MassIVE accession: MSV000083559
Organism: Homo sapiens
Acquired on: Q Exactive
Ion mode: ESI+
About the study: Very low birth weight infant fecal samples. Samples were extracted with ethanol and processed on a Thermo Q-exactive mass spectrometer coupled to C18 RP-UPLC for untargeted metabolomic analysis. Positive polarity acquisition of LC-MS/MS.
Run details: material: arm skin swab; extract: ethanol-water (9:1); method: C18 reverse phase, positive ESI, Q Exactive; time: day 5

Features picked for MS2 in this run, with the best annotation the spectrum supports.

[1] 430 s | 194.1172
[58.0656] 15.8 "C3H8N+"
[87.0440] 13.4 "C4H7O2+"
[89.0599] 13.5
[107.0853] 1.4
[133.0860] 1.9
[135.0441] 47.1 "C8H7O2+ (loss of C3H9N)"
[135.0917] 3.1
[135.1166] 5.2 "C10H15+ (loss of CHNO2)"
[136.0474] 3.2
[136.0866] 2.1
[152.1183] 2.6
[153.0630] 1.8
[194.1172] 100.0 "C11H16NO2+ precursor"
Annotation: Composition C11H16NO2+; not identified further.
Ranked candidates for C11H16NO2 [M]+: (4-carboxyphenyl)methyl-trimethylazanium, C[N+](C)(C)Cc1ccc(C(=O)O)cc1: 0.15; none of these: 0.85

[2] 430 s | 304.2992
[52.0098] 2.8
[58.0656] 13.2 "C3H8N+"
[90.9768] 3.8
[91.0543] 38.7 "C7H7+"
[212.2375] 20.4 "C14H30N+ (loss of C7H8)"
[213.2418] 4.4
[304.2994] 100.0 "C21H38N+ precursor"
Annotation: Benzododecinium, CCCCCCCCCCCC[N+](C)(C)Cc1ccccc1 or a close isomer (C21H38N, [M]+). Likely class: Benzene and substituted derivatives.
Ranked candidates for C21H38N [M]+: Benzododecinium, CCCCCCCCCCCC[N+](C)(C)Cc1ccccc1: 0.48; none of these: 0.52

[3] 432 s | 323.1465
[59.9220] 0.8
[60.0450] 0.9
[75.9356] 0.8
[87.0441] 5.5 "C4H7O2+"
[157.9174] 0.9
[160.8909] 1.0
[172.0965] 4.1
[185.8889] 1.2
[251.1260] 10.1 "C12H20NaO4+ (loss of C3H4O2)"
[254.1004] 2.0
[255.0589] 1.8
[267.9012] 1.0
[288.2384] 1.2
[323.1468] 100.0 "C15H24NaO6+ precursor"
Annotation: Ion C15H24NaO6+, likely [M+Na]+ of C15H24O6; structure open. Another ion of the same compound would help confirm this.

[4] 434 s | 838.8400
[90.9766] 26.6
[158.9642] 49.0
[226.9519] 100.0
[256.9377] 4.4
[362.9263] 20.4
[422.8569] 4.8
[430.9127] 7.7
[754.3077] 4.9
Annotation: Unassigned.

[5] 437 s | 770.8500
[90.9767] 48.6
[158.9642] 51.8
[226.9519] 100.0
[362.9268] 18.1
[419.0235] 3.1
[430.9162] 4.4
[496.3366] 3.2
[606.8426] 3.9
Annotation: Not annotated.

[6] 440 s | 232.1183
[86.0603] 5.3 "C4H8NO+"
[87.0442] 100.0 "C4H7O2+"
[88.0476] 5.4
[90.9767] 5.8
[135.0031] 3.3
[158.0814] 3.6
[162.9980] 11.3
[172.0971] 49.2 "C8H14NO3+ (loss of C2H4O2)"
[173.1005] 3.3
Annotation: Ion C10H18NO5+, likely [M+H]+ of C10H17NO5; structure open.
Ranked candidates for C10H17NO5 [M+H]+: 2-[acetyl(2-acetyloxyethyl)amino]ethyl acetate, CC(=O)OCCN(CCOC(C)=O)C(C)=O: 0.35; none of these: 0.65

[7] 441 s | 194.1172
[58.0657] 15.2 "C3H8N+"
[75.0523] 2.4
[87.0441] 24.1 "C4H7O2+"
[89.0599] 22.9
[93.0697] 4.8 "C7H9+"
[95.0857] 3.3 "C7H11+ (loss of C4H5NO2)"
[105.9265] 2.6
[135.0443] 52.3 "C8H7O2+ (loss of C3H9N)"
[135.0917] 2.6
[135.1168] 9.2 "C10H15+ (loss of CHNO2)"
[136.0874] 3.9
[176.1167] 2.3
[194.1170] 100.0 "C11H16NO2+ precursor"
Annotation: Composition C11H16NO2+; not identified further.
Ranked candidates for C11H16NO2 [M]+: (4-carboxyphenyl)methyl-trimethylazanium, C[N+](C)(C)Cc1ccc(C(=O)O)cc1: 0.15; none of these: 0.85

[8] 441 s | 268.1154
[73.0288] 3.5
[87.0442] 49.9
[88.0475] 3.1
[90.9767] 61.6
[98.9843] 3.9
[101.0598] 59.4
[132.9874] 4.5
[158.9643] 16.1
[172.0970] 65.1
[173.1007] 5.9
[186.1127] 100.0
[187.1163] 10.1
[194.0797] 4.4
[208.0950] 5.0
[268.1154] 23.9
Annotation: No annotation.

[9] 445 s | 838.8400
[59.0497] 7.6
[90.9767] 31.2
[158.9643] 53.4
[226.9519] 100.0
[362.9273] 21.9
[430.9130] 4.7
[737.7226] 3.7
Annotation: Not annotated.

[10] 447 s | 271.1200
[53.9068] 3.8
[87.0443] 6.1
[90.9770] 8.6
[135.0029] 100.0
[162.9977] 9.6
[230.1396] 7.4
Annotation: Unassigned.

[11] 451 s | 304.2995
[50.0138] 3.5
[58.0656] 8.4 "C3H8N+"
[86.0402] 2.9
[90.9763] 5.1
[91.0543] 43.5 "C7H7+"
[159.1168] 4.1 "C12H15+"
[199.1460] 4.1
[212.2373] 20.8 "C14H30N+ (loss of C7H8)"
[287.7485] 3.5
[304.2998] 100.0 "C21H38N+ precursor"
Annotation: Benzododecinium, CCCCCCCCCCCC[N+](C)(C)Cc1ccccc1 or a close isomer (C21H38N, [M]+).
Ranked candidates for C21H38N [M]+: Benzododecinium, CCCCCCCCCCCC[N+](C)(C)Cc1ccccc1: 0.47; none of these: 0.53

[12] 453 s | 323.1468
[65.9109] 0.9
[71.0858] 1.2 "C5H11+"
[87.0443] 1.4 "C4H7O2+"
[90.9768] 0.9
[172.0975] 2.1
[186.1131] 1.4
[243.1244] 0.9
[251.1257] 11.3 "C12H20NaO4+ (loss of C3H4O2)"
[252.1279] 1.2
[254.0990] 1.4
[255.0571] 3.5
[256.0603] 1.0
[323.1466] 100.0 "C15H24NaO6+ precursor"
Annotation: Ion C15H24NaO6+, likely [M+Na]+ of C15H24O6; structure open. Another ion of the same compound would help confirm this.

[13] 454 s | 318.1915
[55.0184] 17.1 "C3H3O+"
[80.9480] 16.3
[82.9452] 10.7
[90.9768] 3.8
[113.0598] 100.0 "C6H9O2+"
[114.0634] 6.8
[181.9496] 3.5
Annotation: Ion C15H28NO6+, likely [M+NH4]+ of C15H24O6; structure open.
Ranked candidates for C15H24O6 [M+NH4]+: 2-[2-(2-prop-2-enoyloxypropoxy)propoxy]propyl prop-2-enoate, C=CC(=O)OCC(C)OCC(C)OCC(C)OC(=O)C=C: 0.40; C=CC(=O)OCC(C)OCC(C)OC(C)COC(=O)C=C: 0.13; C=CC(=O)OC(C)COCC(C)OCC(C)OC(=O)C=C: 0.08; C=CC(=O)OCC(C)OC(C)COCC(C)OC(=O)C=C: 0.03; 3-[3-(3-prop-2-enoyloxypropoxy)propoxy]propyl prop-2-enoate, C=CC(=O)OCCCOCCCOCCCOC(=O)C=C: 0.03; none of these: 0.33

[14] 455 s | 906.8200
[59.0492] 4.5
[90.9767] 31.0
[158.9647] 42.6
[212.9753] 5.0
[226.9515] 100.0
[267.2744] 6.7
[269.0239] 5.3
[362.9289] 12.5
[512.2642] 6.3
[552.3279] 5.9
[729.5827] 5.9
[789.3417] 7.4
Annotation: Not annotated.

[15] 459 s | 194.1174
[58.0657] 16.4 "C3H8N+"
[64.0223] 2.2
[64.0795] 2.4
[68.0496] 2.7 "C4H6N+"
[87.0443] 28.9 "C4H7O2+"
[89.0598] 14.5
[93.0698] 2.5 "C7H9+"
[99.8507] 2.8
[108.0812] 2.6 "C7H10N+ (loss of C4H6O2)"
[133.0861] 2.9
[135.0443] 55.5 "C8H7O2+ (loss of C3H9N)"
[135.0919] 10.2
[135.1168] 5.7 "C10H15+ (loss of CHNO2)"
[136.0472] 3.8
[136.0865] 4.6
[143.1236] 2.7
[152.1180] 5.2
[153.0629] 2.7
[176.0819] 4.5
[194.1168] 100.0 "C11H16NO2+ precursor"
Annotation: Composition C11H16NO2+; not identified further.
Ranked candidates for C11H16NO2 [M]+: (4-carboxyphenyl)methyl-trimethylazanium, C[N+](C)(C)Cc1ccc(C(=O)O)cc1: 0.34; none of these: 0.66

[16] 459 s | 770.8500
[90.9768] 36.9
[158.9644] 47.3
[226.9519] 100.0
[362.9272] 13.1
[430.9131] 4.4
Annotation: No confident match or formula.

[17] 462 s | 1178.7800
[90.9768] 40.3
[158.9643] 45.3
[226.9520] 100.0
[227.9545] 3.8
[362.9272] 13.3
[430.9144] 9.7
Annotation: Unassigned.

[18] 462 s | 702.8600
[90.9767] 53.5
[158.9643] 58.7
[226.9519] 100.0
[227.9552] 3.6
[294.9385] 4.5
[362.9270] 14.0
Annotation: Unassigned.

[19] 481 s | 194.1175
[58.0656] 15.3 "C3H8N+"
[59.0496] 4.1 "C3H7O+"
[82.9334] 1.7
[89.0597] 3.4
[107.0492] 2.3 "C7H7O+ (loss of C4H9NO)"
[135.0442] 51.4 "C8H7O2+ (loss of C3H9N)"
[135.0805] 1.8
[136.0477] 4.8
[138.0666] 1.6
[141.9704] 5.2
[142.9783] 3.5
[170.9732] 8.4
[194.1177] 100.0 "C11H16NO2+ precursor"
Annotation: Composition C11H16NO2+; not identified further.
Ranked candidates: 4-[2-(methylamino)propyl]benzoic acid, CNC(C)Cc1ccc(C(=O)O)cc1 as [M+H]+: 0.06; 3,4-Methylenedioxy-N-methylamphetamine (MDMA), CNC(C)Cc1ccc2c(c1)OCO2 as [M+H]+: 0.06; (4-carboxyphenyl)methyl-trimethylazanium, C[N+](C)(C)Cc1ccc(C(=O)O)cc1 as [M]+: 0.05; none of these: 0.83

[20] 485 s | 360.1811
[105.0335] 45.7 "C7H5O+"
[129.0186] 16.0 "C5H5O4+"
[149.0596] 14.5 "C9H9O2+"
[163.0756] 100.0 "C10H11O2+"
[164.0788] 8.5
[185.0811] 4.6 "C9H13O4+"
[232.9279] 11.6
[250.9382] 3.4
Annotation: Ion C20H26NO5+, likely [M+NH4]+ of C20H22O5; structure open. Likely class: Benzene and substituted derivatives.
Ranked candidates for C20H22O5 [M+NH4]+: Di(propylene glycol) dibenzoate, CC(COCC(C)OC(=O)c1ccccc1)OC(=O)c1ccccc1: 0.30; 2-(2-benzoyloxypropoxy)propyl benzoate, CC(COC(=O)c1ccccc1)OCC(C)OC(=O)c1ccccc1: 0.14; 3-(3-benzoyloxypropoxy)propyl benzoate, O=C(OCCCOCCCOC(=O)c1ccccc1)c1ccccc1: 0.08; 2-(1-benzoyloxypropan-2-yloxy)propyl benzoate, CC(COC(=O)c1ccccc1)OC(C)COC(=O)c1ccccc1: 0.07; none of these: 0.41

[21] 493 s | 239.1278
[59.0496] 51.5 "C3H7O+"
[84.9598] 4.0
[89.0598] 13.0 "C4H9O2+"
[105.0336] 100.0 "C7H5O+"
[106.0371] 4.5
[133.0860] 3.8
[163.0755] 87.9 "C10H11O2+ (loss of C3H8O2)"
[164.0789] 9.8
Annotation: Ion C13H19O4+, likely [M+H]+ of C13H18O4; structure open.
Ranked candidates for C13H18O4 [M+H]+: 2-[2-(2-methoxyethoxy)ethoxy]-1-phenylethanone, COCCOCCOCC(=O)c1ccccc1: 0.14; 1-(2-hydroxypropoxy)propan-2-yl benzoate, CC(O)COCC(C)OC(=O)c1ccccc1: 0.09; none of these: 0.77

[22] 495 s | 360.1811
[84.9599] 3.1
[105.0335] 47.5 "C7H5O+"
[106.0368] 4.3
[129.0181] 22.7 "C5H5O4+"
[149.0597] 13.1 "C9H9O2+"
[163.0754] 100.0 "C10H11O2+"
[164.0789] 14.5
[185.0806] 4.2 "C9H13O4+"
[232.9280] 11.5
Annotation: Ion C20H26NO5+, likely [M+NH4]+ of C20H22O5; structure open. Likely class: Benzene and substituted derivatives.
Ranked candidates for C20H22O5 [M+NH4]+: Di(propylene glycol) dibenzoate, CC(COCC(C)OC(=O)c1ccccc1)OC(=O)c1ccccc1: 0.30; 2-(2-benzoyloxypropoxy)propyl benzoate, CC(COC(=O)c1ccccc1)OCC(C)OC(=O)c1ccccc1: 0.14; 3-(3-benzoyloxypropoxy)propyl benzoate, O=C(OCCCOCCCOC(=O)c1ccccc1)c1ccccc1: 0.08; 2-(1-benzoyloxypropan-2-yloxy)propyl benzoate, CC(COC(=O)c1ccccc1)OC(C)COC(=O)c1ccccc1: 0.07; none of these: 0.41
